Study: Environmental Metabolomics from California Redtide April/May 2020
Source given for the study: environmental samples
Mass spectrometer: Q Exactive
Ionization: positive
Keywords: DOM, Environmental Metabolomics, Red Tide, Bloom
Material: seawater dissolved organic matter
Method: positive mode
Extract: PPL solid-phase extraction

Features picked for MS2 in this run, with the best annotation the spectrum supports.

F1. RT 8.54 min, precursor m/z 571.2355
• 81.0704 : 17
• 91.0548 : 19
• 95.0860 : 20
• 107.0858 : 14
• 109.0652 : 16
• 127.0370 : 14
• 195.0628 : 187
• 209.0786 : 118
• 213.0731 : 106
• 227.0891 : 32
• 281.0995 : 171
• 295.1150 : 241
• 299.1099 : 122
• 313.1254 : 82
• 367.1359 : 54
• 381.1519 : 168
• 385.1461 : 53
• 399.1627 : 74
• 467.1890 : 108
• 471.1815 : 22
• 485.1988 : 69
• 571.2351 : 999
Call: Likely formula C25H40O13 ([M+Na]+, ion C25H40NaO13+). Likely class: Carboxylic acids and derivatives. (p = 0.99).
Ranked candidates for C25H40O13 [M+Na]+: COC(=O)CC(C)OC(=O)CC(C)OC(=O)CC(C)OC(=O)CC(C)OC(=O)CC(C)OC(=O)CC(C)O (in silico) 8% | CCC(O)C(=O)OC(CC)C(=O)OC(CC)C(=O)OC(CC)C(=O)OC(CC)C(=O)OC(CC)C(=O)OC 5% | not listed 87%
Peak assignments: 81.0704 C6H9+ | 91.0548 C7H7+ | 95.0860 C7H11+ | 107.0858 C8H11+ | 109.0652 C7H9O+ | 127.0370 C4H8NaO3+ | 195.0628 C8H12NaO4+ | 209.0786 C9H14NaO4+ | 213.0731 C8H14NaO5+ | 227.0891 C9H16NaO5+ | 281.0995 C12H18NaO6+ | 295.1150 C13H20NaO6+ | 299.1099 C12H20NaO7+ | 313.1254 C13H22NaO7+ | 367.1359 C16H24NaO8+ | 381.1519 C17H26NaO8+ | 385.1461 C16H26NaO9+ | 399.1627 C17H28NaO9+ | 467.1890 C21H32NaO10+ | 485.1988 C21H34NaO11+ | 571.2351 C25H40NaO13+ (precursor)

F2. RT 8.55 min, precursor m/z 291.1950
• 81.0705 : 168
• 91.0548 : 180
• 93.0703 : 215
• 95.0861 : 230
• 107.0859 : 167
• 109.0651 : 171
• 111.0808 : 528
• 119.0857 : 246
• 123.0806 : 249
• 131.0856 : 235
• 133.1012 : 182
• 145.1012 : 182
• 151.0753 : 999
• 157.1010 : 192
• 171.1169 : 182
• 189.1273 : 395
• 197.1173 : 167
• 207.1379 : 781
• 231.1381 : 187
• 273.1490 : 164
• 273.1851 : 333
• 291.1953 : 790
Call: The ion is C18H27O3+. (p = 0.99).
Peak assignments: 81.0705 C6H9+ | 91.0548 C7H7+ | 93.0703 C7H9+ | 95.0861 C7H11+ | 107.0859 C8H11+ | 109.0651 C7H9O+ | 111.0808 C7H11O+ | 119.0857 C9H11+ | 123.0806 C8H11O+ | 131.0856 C10H11+ | 133.1012 C10H13+ | 145.1012 C11H13+ | 151.0753 C9H11O2+ | 157.1010 C12H13+ | 171.1169 C13H15+ | 189.1273 C13H17O+ | 197.1173 C11H17O3+ | 207.1379 C13H19O2+ | 231.1381 C15H19O2+ | 273.1851 C18H25O2+ | 291.1953 C18H27O3+ (precursor)

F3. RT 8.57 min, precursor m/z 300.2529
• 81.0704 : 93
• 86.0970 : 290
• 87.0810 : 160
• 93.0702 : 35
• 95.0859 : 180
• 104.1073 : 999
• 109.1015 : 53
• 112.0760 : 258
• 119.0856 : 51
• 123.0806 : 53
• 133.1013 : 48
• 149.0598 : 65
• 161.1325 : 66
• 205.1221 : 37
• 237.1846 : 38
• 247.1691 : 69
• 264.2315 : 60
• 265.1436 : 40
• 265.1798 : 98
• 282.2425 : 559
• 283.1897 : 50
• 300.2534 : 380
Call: Likely formula C17H33NO3 ([M+H]+, ion C17H34NO3+). (p = 0.92).
Peak assignments: 81.0704 C6H9+ | 86.0970 C5H12N+ | 87.0810 C5H11O+ | 95.0859 C7H11+ | 104.1073 C5H14NO+ | 109.1015 C8H13+ | 112.0760 C6H10NO+ | 119.0856 C9H11+ | 123.0806 C8H11O+ | 133.1013 C10H13+ | 161.1325 C12H17+ | 264.2315 C17H30NO+ | 282.2425 C17H32NO2+ | 300.2534 C17H34NO3+ (precursor)

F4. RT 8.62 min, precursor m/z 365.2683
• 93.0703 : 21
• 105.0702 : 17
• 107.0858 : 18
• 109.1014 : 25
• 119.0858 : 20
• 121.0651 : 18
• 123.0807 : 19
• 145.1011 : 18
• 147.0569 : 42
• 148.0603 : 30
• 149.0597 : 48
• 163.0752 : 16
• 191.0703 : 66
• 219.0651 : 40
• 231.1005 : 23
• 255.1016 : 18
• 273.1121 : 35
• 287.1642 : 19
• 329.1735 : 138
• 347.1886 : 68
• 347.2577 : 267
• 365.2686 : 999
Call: The ion is C22H37O4+. (p = 0.99).
Peak assignments: 93.0703 C7H9+ | 105.0702 C8H9+ | 107.0858 C8H11+ | 109.1014 C8H13+ | 119.0858 C9H11+ | 121.0651 C8H9O+ | 123.0807 C8H11O+ | 145.1011 C11H13+ | 149.0597 C9H9O2+ | 163.0752 C10H11O2+ | 191.0703 C11H11O3+ | 347.2577 C22H35O3+ | 365.2686 C22H37O4+ (precursor)

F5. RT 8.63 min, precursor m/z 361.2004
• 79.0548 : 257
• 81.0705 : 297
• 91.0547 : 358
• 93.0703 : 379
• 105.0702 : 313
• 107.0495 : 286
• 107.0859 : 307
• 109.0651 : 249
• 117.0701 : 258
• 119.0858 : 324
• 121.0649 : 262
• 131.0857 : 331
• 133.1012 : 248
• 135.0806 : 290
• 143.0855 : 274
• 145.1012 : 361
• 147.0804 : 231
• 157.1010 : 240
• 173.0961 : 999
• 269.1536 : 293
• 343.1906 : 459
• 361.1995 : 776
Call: The ion is C21H29O5+. (p = 1.00).
Peak assignments: 79.0548 C6H7+ | 81.0705 C6H9+ | 91.0547 C7H7+ | 93.0703 C7H9+ | 105.0702 C8H9+ | 107.0495 C7H7O+ | 107.0859 C8H11+ | 109.0651 C7H9O+ | 117.0701 C9H9+ | 119.0858 C9H11+ | 121.0649 C8H9O+ | 131.0857 C10H11+ | 133.1012 C10H13+ | 135.0806 C9H11O+ | 143.0855 C11H11+ | 145.1012 C11H13+ | 147.0804 C10H11O+ | 157.1010 C12H13+ | 173.0961 C12H13O+ | 269.1536 C18H21O2+ | 343.1906 C21H27O4+ | 361.1995 C21H29O5+ (precursor)
